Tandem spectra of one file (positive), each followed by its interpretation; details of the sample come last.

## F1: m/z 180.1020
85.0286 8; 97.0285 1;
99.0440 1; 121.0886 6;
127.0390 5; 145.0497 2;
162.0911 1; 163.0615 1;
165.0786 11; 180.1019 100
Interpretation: Formula only (level 4): ion C10H14NO2+; adduct uncertain. Eluted at 0.9 min.
Assigned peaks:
  85.0286 C4H5O2+
  97.0285 C5H5O2+
  99.0440 C5H7O2+
  121.0886 C8H11N+•
  162.0911 C10H12NO+
  165.0786 C9H11NO2+•
  180.1019 precursor

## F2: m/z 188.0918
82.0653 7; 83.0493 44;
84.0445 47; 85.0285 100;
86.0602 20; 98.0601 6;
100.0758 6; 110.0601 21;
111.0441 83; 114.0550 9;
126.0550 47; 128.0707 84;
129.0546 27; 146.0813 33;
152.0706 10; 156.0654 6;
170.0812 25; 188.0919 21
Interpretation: Ion formula C8H14NO4+; adduct and structure open. Possibly formed in the source. (p = 1.00). Eluted at 1.0 min.
Assigned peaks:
  82.0653 C5H8N+
  83.0493 C5H7O+
  84.0445 C4H6NO+
  85.0285 C4H5O2+
  86.0602 C4H8NO+
  98.0601 C5H8NO+
  100.0758 C5H10NO+
  110.0601 C6H8NO+
  111.0441 C6H7O2+
  114.0550 C5H8NO2+
  126.0550 C6H8NO2+
  128.0707 C6H10NO2+
  129.0546 C6H9O3+
  146.0813 C6H12NO3+
  152.0706 C8H10NO2+
  156.0654 C7H10NO3+
  170.0812 C8H12NO3+
  188.0919 precursor

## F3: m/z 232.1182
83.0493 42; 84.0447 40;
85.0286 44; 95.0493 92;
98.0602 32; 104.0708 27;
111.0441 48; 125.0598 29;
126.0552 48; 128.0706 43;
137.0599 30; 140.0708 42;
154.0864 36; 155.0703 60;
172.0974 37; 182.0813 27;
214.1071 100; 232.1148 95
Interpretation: Ion formula C10H18NO5+; adduct and structure open. (p = 1.00). Eluted at 1.0 min.
Assigned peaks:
  83.0493 C5H7O+
  84.0447 C4H6NO+
  85.0286 C4H5O2+
  95.0493 C6H7O+
  98.0602 C5H8NO+
  104.0708 C4H10NO2+
  111.0441 C6H7O2+
  125.0598 C7H9O2+
  126.0552 C6H8NO2+
  128.0706 C6H10NO2+
  137.0599 C8H9O2+
  140.0708 C7H10NO2+
  154.0864 C8H12NO2+
  155.0703 C8H11O3+
  172.0974 C8H14NO3+
  182.0813 C9H12NO3+
  214.1071 C10H16NO4+

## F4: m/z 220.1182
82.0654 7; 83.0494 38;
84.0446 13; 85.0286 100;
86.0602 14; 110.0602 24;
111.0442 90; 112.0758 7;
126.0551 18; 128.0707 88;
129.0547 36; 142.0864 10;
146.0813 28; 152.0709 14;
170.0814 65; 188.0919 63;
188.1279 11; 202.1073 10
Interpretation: C9H18NO5+; most likely C9H17NO5 as [M+H]+. No structure assigned. (p = 0.98). Eluted at 1.0 min.
Assigned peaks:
  82.0654 C5H8N+
  83.0494 C5H7O+
  84.0446 C4H6NO+
  85.0286 C4H5O2+
  86.0602 C4H8NO+
  110.0602 C6H8NO+
  111.0442 C6H7O2+
  112.0758 C6H10NO+
  126.0551 C6H8NO2+
  128.0707 C6H10NO2+
  129.0547 C6H9O3+
  142.0864 C7H12NO2+
  146.0813 C6H12NO3+
  152.0709 C8H10NO2+
  170.0814 C8H12NO3+
  188.0919 C8H14NO4+
  202.1073 C9H16NO4+

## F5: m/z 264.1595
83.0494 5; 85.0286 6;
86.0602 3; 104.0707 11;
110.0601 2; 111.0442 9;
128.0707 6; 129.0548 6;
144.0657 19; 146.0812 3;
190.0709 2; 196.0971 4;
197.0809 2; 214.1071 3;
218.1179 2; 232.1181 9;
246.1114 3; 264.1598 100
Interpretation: Ion formula C15H22NO3+; adduct and structure open. (p = 1.00). Eluted at 1.0 min.
Assigned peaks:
  83.0494 C5H7O+
  85.0286 C4H5O2+
  86.0602 C4H8NO+
  104.0707 C4H10NO2+
  110.0601 C6H8NO+
  111.0442 C6H7O2+
  128.0707 C6H10NO2+
  129.0548 C6H9O3+
  144.0657 C6H10NO3+
  146.0812 C6H12NO3+
  196.0971 C10H14NO3+
  218.1179 C13H16NO2+
  264.1598 precursor

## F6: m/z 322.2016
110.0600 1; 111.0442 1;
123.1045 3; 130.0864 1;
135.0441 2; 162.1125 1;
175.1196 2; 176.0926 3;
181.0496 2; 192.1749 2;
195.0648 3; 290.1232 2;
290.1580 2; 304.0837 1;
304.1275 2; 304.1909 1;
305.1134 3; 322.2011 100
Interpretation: Ion formula C18H28NO4+; adduct and structure open. (p = 0.91). Eluted at 1.0 min.
Assigned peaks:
  110.0600 C6H8NO+
  111.0442 C6H7O2+
  130.0864 C6H12NO2+
  135.0441 C8H7O2+
  162.1125 C7H16NO3+
  176.0926 C7H14NO4+
  181.0496 C9H9O4+
  192.1749 C13H22N+
  195.0648 C10H11O4+
  304.1909 C18H26NO3+
  322.2011 precursor

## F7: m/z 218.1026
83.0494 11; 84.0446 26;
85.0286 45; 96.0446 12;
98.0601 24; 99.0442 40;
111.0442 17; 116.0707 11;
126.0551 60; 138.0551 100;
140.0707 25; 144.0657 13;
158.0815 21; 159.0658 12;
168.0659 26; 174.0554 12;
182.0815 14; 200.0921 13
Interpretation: Ion formula C9H16NO5+; adduct and structure open. (p = 1.00). Eluted at 1.0 min.
Assigned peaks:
  83.0494 C5H7O+
  84.0446 C4H6NO+
  85.0286 C4H5O2+
  96.0446 C5H6NO+
  98.0601 C5H8NO+
  99.0442 C5H7O2+
  111.0442 C6H7O2+
  116.0707 C5H10NO2+
  126.0551 C6H8NO2+
  138.0551 C7H8NO2+
  140.0707 C7H10NO2+
  144.0657 C6H10NO3+
  158.0815 C7H12NO3+
  159.0658 C7H11O4+
  168.0659 C8H10NO3+
  182.0815 C9H12NO3+
  200.0921 C9H14NO4+

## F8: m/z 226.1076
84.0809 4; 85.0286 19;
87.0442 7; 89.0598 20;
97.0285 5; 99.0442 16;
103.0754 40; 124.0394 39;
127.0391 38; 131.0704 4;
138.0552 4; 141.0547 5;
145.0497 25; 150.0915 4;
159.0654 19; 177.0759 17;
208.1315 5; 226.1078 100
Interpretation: Best formula C11H15NO4 as [M+H]+; not identified further. Eluted at 1.1 min.
Assigned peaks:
  84.0809 C5H10N+
  85.0286 C4H5O2+
  87.0442 C4H7O2+
  89.0598 C4H9O2+
  97.0285 C5H5O2+
  99.0442 C5H7O2+
  103.0754 C5H11O2+
  124.0394 C6H6NO2+
  127.0391 C6H7O3+
  131.0704 C6H11O3+
  138.0552 C7H8NO2+
  141.0547 C7H9O3+
  145.0497 C6H9O4+
  150.0915 C9H12NO+
  159.0654 C7H11O4+
  226.1078 precursor

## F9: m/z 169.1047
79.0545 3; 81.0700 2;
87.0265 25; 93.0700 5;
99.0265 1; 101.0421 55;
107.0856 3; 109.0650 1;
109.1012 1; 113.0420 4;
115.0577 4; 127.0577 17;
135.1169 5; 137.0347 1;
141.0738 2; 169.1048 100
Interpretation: Ion formula C10H17S+; adduct and structure open. (p = 1.00). Eluted at 1.1 min.
Assigned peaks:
  79.0545 C6H7+
  81.0700 C6H9+
  87.0265 C4H7S+
  93.0700 C7H9+
  101.0421 C5H9S+
  107.0856 C8H11+
  113.0420 C6H9S+
  115.0577 C6H11S+
  127.0577 C7H11S+
  135.1169 C10H15+
  169.1048 precursor

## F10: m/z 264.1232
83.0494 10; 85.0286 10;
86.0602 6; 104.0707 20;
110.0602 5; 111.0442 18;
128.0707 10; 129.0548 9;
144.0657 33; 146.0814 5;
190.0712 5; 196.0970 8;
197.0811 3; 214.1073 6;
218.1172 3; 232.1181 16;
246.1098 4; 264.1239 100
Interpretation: Ion formula C14H18NO4+; adduct and structure open. (p = 1.00). Eluted at 1.1 min.
Assigned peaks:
  83.0494 C5H7O+
  85.0286 C4H5O2+
  86.0602 C4H8NO+
  104.0707 C4H10NO2+
  110.0602 C6H8NO+
  111.0442 C6H7O2+
  128.0707 C6H10NO2+
  129.0548 C6H9O3+
  144.0657 C6H10NO3+
  146.0814 C6H12NO3+
  196.0970 C10H14NO3+
  197.0811 C10H13O4+
  214.1073 C10H16NO4+
  218.1172 C13H16NO2+
  264.1239 precursor

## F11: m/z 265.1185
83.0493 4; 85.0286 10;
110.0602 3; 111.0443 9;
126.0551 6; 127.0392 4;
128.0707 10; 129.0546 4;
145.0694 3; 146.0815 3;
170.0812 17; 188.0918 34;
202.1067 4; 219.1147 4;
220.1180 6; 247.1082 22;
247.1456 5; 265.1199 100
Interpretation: C13H17N2O4+; most likely C13H16N2O4 as [M+H]+. No structure assigned. (p = 0.77). Eluted at 1.1 min.
Assigned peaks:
  83.0493 C5H7O+
  85.0286 C4H5O2+
  110.0602 C6H8NO+
  111.0443 C6H7O2+
  126.0551 C6H8NO2+
  127.0392 C6H7O3+
  128.0707 C6H10NO2+
  129.0546 C6H9O3+
  146.0815 C6H12NO3+
  170.0812 C8H12NO3+
  188.0918 C8H14NO4+
  247.1082 C13H15N2O3+
  265.1199 precursor

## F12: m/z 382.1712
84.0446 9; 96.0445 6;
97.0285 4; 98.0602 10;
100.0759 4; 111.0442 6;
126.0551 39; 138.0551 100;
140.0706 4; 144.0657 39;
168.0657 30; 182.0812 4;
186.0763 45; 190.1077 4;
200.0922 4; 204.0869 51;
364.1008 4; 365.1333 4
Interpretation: C15H28NO10+; most likely C15H27NO10 as [M+H]+. No structure assigned. Class: Organooxygen compounds. (p = 0.99). Eluted at 1.1 min.
Assigned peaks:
  84.0446 C4H6NO+
  96.0445 C5H6NO+
  98.0602 C5H8NO+
  111.0442 C6H7O2+
  126.0551 C6H8NO2+
  138.0551 C7H8NO2+
  140.0706 C7H10NO2+
  144.0657 C6H10NO3+
  168.0657 C8H10NO3+
  182.0812 C9H12NO3+
  186.0763 C8H12NO4+
  190.1077 C8H16NO4+
  204.0869 C8H14NO5+

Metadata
Source given for the study: Ocean Environmental Samples
MS platform: Q Exactive
Method: Q Exactive
Project: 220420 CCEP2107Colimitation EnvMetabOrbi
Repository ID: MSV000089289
